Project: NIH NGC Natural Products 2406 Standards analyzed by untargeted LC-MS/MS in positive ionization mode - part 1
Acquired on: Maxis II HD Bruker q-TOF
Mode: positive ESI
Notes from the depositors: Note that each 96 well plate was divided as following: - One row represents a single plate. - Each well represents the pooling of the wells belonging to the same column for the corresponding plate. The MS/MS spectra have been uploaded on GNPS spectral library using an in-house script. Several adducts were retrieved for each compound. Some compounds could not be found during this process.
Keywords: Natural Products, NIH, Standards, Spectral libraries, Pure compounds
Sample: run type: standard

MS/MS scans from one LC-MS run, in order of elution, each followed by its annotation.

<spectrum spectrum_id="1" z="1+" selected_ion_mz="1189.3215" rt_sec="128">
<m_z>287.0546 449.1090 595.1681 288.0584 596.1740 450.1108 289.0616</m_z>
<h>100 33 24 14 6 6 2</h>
<ann>"C15H11O6+" "" "" "" "" "" ""</ann>
</spectrum>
The ion is C54H61O30+.

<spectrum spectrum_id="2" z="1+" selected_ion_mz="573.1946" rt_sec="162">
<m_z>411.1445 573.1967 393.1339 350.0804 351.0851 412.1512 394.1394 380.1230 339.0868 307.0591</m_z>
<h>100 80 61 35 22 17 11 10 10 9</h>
<ann>"C23H23O7+ (C6H10O5 lost)" "precursor" "C23H21O6+ (C6H12O6 lost)" "" "C20H15O6+" "" "" "" "C19H15O6+" "C18H11O5+"</ann>
</spectrum>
The ion is C29H33O12+.
Structure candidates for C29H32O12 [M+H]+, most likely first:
  COc1cc2c(cc1OC)-c1c(oc3c4c(ccc3c1=O)OC(C(C)(C)OC1OC(CO)C(O)C(O)C1O)C4)CO2, p=0.16
  COc1cc2c(cc1OC)-c1c(oc3c4c(ccc3c1=O)OC(C(C)(C)OC1OC(CO)C(O)C(O)C1O)C4)OC2, p=0.04
  something else, p=0.80

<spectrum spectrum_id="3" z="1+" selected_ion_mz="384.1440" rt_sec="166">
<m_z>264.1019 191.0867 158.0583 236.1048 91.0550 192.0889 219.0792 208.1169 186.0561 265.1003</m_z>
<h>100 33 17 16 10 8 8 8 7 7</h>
<ann>"C17H14NO2+ (C4H8O4 lost)" "C15H11+ (C6H11NO6 lost)" "C10H8NO+" "" "C7H7+" "" "C16H11O+ (C5H11NO5 lost)" "" "C11H8NO2+ (C10H14O4 lost)" ""</ann>
</spectrum>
The ion is C21H22NO6+. Another ion of the same compound would help confirm this.

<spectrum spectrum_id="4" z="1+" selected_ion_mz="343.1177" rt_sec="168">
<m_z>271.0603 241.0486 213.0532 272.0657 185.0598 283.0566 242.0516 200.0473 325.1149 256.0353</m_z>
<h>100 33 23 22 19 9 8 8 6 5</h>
<ann>"C15H11O5+ (C4H8O lost)" "C14H9O4+ (C5H10O2 lost)" "C13H9O3+ (C6H10O3 lost)" "" "C12H9O2+ (C7H10O4 lost)" "" "" "" "" ""</ann>
</spectrum>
The ion is C19H19O6+.

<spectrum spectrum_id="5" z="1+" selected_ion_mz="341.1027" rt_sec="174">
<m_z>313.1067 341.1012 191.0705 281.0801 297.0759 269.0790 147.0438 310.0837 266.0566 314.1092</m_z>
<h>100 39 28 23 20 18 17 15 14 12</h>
<ann>"C18H17O5+ (CO lost)" "precursor" "C11H11O3+ (C8H6O3 lost)" "C17H13O4+ (C2H4O2 lost)" "C17H13O5+ (C2H4O lost)" "C16H13O4+ (C3H4O2 lost)" "C9H7O2+ (C10H10O4 lost)" "" "" ""</ann>
</spectrum>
The ion is C19H17O6+. Likely class: Isoflavonoids.

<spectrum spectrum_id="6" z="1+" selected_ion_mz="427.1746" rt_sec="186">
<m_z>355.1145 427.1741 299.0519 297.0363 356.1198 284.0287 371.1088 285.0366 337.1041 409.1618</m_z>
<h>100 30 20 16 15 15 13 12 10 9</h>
<ann>"C20H19O6+ (C4H8O lost)" "precursor" "C16H11O6+ (C8H16O lost)" "C16H9O6+ (C8H18O lost)" "" "" "C20H19O7+ (C4H8 lost)" "C15H9O6+ (C9H18O lost)" "C20H17O5+ (C4H10O2 lost)" "C24H25O6+ (H2O lost)"</ann>
</spectrum>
The ion is C24H27O7+. Likely class: Benzopyrans.

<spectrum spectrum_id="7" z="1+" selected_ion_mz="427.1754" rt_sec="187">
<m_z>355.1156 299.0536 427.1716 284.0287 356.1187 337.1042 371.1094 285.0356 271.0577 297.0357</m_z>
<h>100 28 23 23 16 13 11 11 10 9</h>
<ann>"C20H19O6+ (C4H8O lost)" "C16H11O6+ (C8H16O lost)" "precursor" "" "" "C20H17O5+ (C4H10O2 lost)" "C20H19O7+ (C4H8 lost)" "" "C15H11O5+ (C9H16O2 lost)" ""</ann>
</spectrum>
The ion is C24H27O7+. Likely class: Benzopyrans.

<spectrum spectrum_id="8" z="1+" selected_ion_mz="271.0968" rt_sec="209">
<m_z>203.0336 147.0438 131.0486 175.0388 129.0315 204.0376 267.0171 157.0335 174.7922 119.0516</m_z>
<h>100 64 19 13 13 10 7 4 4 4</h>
<ann>"C11H7O4+ (C5H8 lost)" "C9H7O2+ (C7H8O2 lost)" "C9H7O+ (C7H8O3 lost)" "C10H7O3+ (C6H8O lost)" "" "" "" "" "" ""</ann>
</spectrum>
The ion is C16H15O4+. Likely class: Coumarins and derivatives.

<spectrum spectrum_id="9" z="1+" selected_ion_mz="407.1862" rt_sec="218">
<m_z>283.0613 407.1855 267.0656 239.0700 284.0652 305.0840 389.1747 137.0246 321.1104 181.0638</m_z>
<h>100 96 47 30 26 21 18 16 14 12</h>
<ann>"C16H11O5+ (C9H16 lost)" "precursor" "C16H11O4+ (C9H16O lost)" "C15H11O3+ (C10H16O2 lost)" "" "C19H13O4+ (C6H14O lost)" "C25H25O4+ (H2O lost)" "C7H5O3+" "C20H17O4+ (C5H10O lost)" "C13H9O+"</ann>
</spectrum>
The ion is C25H27O5+. Likely class: Isoflavonoids.

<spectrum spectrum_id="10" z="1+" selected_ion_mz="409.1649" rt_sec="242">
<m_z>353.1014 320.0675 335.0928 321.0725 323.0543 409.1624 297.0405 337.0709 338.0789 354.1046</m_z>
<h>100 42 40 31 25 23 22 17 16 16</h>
<ann>"C20H17O6+ (C4H8 lost)" "" "C20H15O5+ (C4H10O lost)" "C19H13O5+ (C5H12O lost)" "C18H11O6+ (C6H14 lost)" "precursor" "C16H9O6+ (C8H16 lost)" "C19H13O6+ (C5H12 lost)" "" ""</ann>
</spectrum>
Ion C24H25O6+, likely [M+H]+ of C24H24O6; structure open. Likely class: Benzopyrans.
Structure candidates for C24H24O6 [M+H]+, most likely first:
  9-Hydroxycalabaxanthone, COc1c(O)cc2oc3cc4c(c(O)c3c(=O)c2c1CC=C(C)C)C=CC(C)(C)O4, p=0.21
  COc1cc(O)c2c(=O)c3c4c(c(O)cc3oc2c1CC=C(C)C)OC(C)(C)C=C4, p=0.07
  Garcimangosone B, COc1cc2oc3cc4c(c(O)c3c(=O)c2c2c1OC(C)(C)CC2)C=CC(C)(C)O4, p=0.04
  something else, p=0.68

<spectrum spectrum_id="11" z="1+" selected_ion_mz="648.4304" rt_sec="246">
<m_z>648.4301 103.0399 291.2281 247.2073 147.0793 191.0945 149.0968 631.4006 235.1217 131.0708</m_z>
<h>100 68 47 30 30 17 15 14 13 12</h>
<ann>"precursor" "C4H7O3+" "" "C17H27O+" "C10H11O+" "" "C10H13O+" "C33H59O11+ (NH3 lost)" "" "C6H11O3+"</ann>
</spectrum>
The ion is C33H62NO11+.

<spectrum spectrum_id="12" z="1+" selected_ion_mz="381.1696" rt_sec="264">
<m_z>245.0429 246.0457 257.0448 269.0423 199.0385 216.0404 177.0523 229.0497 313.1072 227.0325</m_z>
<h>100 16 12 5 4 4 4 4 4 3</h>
<ann>"C13H9O5+ (C10H16 lost)" "" "C14H9O5+ (C9H16 lost)" "C15H9O5+ (C8H16 lost)" "C12H7O3+ (C11H18O2 lost)" "" "" "" "" ""</ann>
</spectrum>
Ion C23H25O5+, likely [M+H]+ of C23H24O5; structure open. Likely class: Benzopyrans.
Structure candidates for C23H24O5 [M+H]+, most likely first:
  CC(C)=CCCC(C)=CCOc1ccc2oc3cc(O)cc(O)c3c(=O)c2c1, p=0.10
  1-hydroxy-3,6-bis(3-methylbut-2-enoxy)xanthen-9-one, CC(C)=CCOc1ccc2c(=O)c3c(O)cc(OCC=C(C)C)cc3oc2c1, p=0.04
  something else, p=0.86

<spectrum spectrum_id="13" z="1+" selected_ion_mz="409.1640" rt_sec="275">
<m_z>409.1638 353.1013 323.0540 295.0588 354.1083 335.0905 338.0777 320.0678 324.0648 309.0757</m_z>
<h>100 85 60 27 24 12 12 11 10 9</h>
<ann>"precursor" "C20H17O6+ (C4H8 lost)" "C18H11O6+ (C6H14 lost)" "C17H11O5+ (C7H14O lost)" "" "C20H15O5+ (C4H10O lost)" "" "" "" "C18H13O5+ (C6H12O lost)"</ann>
</spectrum>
Ion C24H25O6+, likely [M+H]+ of C24H24O6; structure open. Likely class: Benzopyrans.
Structure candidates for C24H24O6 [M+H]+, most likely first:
  9-Hydroxycalabaxanthone, COc1c(O)cc2oc3cc4c(c(O)c3c(=O)c2c1CC=C(C)C)C=CC(C)(C)O4, p=0.22
  COc1cc(O)c2c(=O)c3c4c(c(O)cc3oc2c1CC=C(C)C)OC(C)(C)C=C4, p=0.07
  Garcimangosone B, COc1cc2oc3cc4c(c(O)c3c(=O)c2c2c1OC(C)(C)CC2)C=CC(C)(C)O4, p=0.04
  something else, p=0.67
